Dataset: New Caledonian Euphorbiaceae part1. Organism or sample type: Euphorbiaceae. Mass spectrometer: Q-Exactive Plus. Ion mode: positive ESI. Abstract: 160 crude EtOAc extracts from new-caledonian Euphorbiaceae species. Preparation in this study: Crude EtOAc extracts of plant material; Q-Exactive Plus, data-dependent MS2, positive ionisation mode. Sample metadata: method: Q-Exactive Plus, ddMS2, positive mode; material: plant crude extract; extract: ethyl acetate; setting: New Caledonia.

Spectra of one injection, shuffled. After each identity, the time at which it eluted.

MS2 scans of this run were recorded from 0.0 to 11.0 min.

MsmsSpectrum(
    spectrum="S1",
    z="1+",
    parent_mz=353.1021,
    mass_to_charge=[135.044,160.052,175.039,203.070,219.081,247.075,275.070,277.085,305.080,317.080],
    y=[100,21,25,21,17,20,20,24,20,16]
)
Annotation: Tentative: Savinin (C20H16O6, [M+H]+), O=C1OCC(Cc2ccc3c(c2)OCO3)C1=Cc1ccc2c(c1)OCO2, or a close isomer. Belongs to Lignans, neolignans and related compounds > Furanoid lignans. RT 280 s.
Fragment ions: 135.044 C8H7O2+; 160.052 C10H8O2+•; 175.039 C10H7O3+; 219.081 C16H11O+; 247.075 C17H11O2+; 275.070 C18H11O3+ loss of C2H6O3; 305.080 C19H13O4+ loss of CH4O2; 317.080 C20H13O4+ loss of 2 H2O

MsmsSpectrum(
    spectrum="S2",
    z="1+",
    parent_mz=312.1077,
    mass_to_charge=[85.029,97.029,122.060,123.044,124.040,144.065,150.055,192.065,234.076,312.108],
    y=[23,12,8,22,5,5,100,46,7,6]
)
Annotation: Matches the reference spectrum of Ehretioside B. Formula C14H17NO7, ion [M+H]+, structure OC1C(O)C(CO)OC(Oc2cc(O)ccc2CC#N)C1O. Isomers are not excluded. Compound class: Organic oxygen compounds / Organooxygen compounds. RT 69 s.
Fragment ions: 85.029 C4H5O2+; 97.029 C5H5O2+; 122.060 C7H8NO+; 123.044 C7H7O2+; 144.065 C6H10NO3+; 150.055 C8H8NO2+; 192.065 C10H10NO3+; 312.108 precursor

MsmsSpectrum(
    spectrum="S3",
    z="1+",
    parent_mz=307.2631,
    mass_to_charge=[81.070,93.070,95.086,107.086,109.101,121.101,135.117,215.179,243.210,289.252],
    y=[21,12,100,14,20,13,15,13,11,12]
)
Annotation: [M+H]+ of C20H34O2. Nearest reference: FA 18:3 ethyl ester; the fit is partial. Class: fatty acid ester. RT 326 s.
Fragment ions: 81.070 C6H9+; 93.070 C7H9+; 95.086 C7H11+; 107.086 C8H11+; 109.101 C8H13+; 243.210 C18H27+ loss of C2H8O2

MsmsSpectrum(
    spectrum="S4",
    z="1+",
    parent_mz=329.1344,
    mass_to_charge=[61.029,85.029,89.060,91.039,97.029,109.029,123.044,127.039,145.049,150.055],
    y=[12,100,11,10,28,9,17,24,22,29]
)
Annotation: C14H17NO7, [M+NH4]+: Ehretioside B or an isomer (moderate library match). N#CCc1ccc(O)cc1OC1OC(CO)C(O)C(O)C1O. Compound class: Organic oxygen compounds / Organooxygen compounds. RT 69 s.
Fragment ions: 61.029 C2H5O2+; 85.029 C4H5O2+; 89.060 C4H9O2+; 91.039 C3H7O3+; 97.029 C5H5O2+; 109.029 C6H5O2+; 123.044 C7H7O2+; 127.039 C6H7O3+; 145.049 C6H9O4+; 150.055 C8H8NO2+

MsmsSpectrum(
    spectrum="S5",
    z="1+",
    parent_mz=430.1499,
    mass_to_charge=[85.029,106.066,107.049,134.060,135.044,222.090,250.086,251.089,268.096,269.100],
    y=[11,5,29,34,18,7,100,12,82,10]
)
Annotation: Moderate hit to Acuminaminoside, Nc1oc2ccccc2c1C(=O)Cc1ccccc1OC1OC(CO)C(O)C(O)C1O; C22H23NO8 as [M+H]+. The formula is firmer than the structure. Compound class: Organic oxygen compounds > Organooxygen compounds. RT 177 s.
Fragment ions: 106.066 C7H8N+; 107.049 C7H7O+; 134.060 C8H8NO+; 135.044 C8H7O2+; 250.086 C16H12NO2+; 268.096 C16H14NO3+

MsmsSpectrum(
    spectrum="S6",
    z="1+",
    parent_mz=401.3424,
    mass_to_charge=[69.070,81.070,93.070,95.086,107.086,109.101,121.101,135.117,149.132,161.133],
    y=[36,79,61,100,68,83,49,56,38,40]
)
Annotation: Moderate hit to 7-Oxocholesterol, CC(C)CCCC(C)C1CCC2C3C(=O)C=C4CC(O)CCC4(C)C3CCC12C; C27H44O2 as [M+H]+. The formula is firmer than the structure. Could also be 24-oxocholesterol (LMST01010133) (CC(C)C(=O)CCC(C)C1CCC2C3CC=C4CC(O)CCC4(C)C3CCC12C). Compound class: Lipids and lipid-like molecules > Steroids and steroid derivatives. RT 445 s.
Fragment ions: 69.070 C5H9+; 81.070 C6H9+; 93.070 C7H9+; 95.086 C7H11+; 107.086 C8H11+; 109.101 C8H13+

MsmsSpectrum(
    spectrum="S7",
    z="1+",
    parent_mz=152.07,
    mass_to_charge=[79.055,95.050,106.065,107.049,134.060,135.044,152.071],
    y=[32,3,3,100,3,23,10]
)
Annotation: Putatively Norepinephrine (C8H11NO3, [M+H-H2O]+): NCC(O)c1ccc(O)c(O)c1. Class: Phenols. RT 62 s.
Fragment ions: 79.055 C6H7+ loss of C2H3NO2; 95.050 C6H7O+ loss of C2H3NO; 106.065 C7H8N+ loss of CH2O2; 107.049 C7H7O+ loss of CH3NO; 134.060 C8H8NO+ loss of H2O; 135.044 C8H7O2+ loss of NH3; 152.071 precursor

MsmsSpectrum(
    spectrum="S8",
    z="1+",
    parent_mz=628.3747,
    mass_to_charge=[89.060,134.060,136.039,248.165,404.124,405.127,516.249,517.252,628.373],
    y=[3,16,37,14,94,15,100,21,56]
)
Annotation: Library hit: Bemotrizinol; C38H49N3O5; [M+H]+; CCCCC(CC)COc1ccc(-c2nc(-c3ccc(OC)cc3)nc(-c3ccc(OCC(CC)CCCC)cc3O)n2)c(O)c1. (Phenol ethers). RT 643 s.
Fragment ions: 134.060 C8H8NO+; 136.039 C7H6NO2+; 248.165 C15H22NO2+; 404.124 C22H18N3O5+; 516.249 C30H34N3O5+; 628.373 precursor

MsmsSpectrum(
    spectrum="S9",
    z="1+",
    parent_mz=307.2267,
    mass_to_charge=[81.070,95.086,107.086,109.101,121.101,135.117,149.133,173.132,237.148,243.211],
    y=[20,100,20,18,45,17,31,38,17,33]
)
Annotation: C19H30O3, [M+H]+: Oxandrolone or an isomer (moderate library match). CC12COC(=O)CC1CCC1C2CCC2(C)C1CCC2(C)O. Belongs to Lipids and lipid-like molecules > Steroids and steroid derivatives. RT 293 s.
Fragment ions: 81.070 C6H9+; 95.086 C7H11+; 107.086 C8H11+; 109.101 C8H13+; 173.132 C13H17+
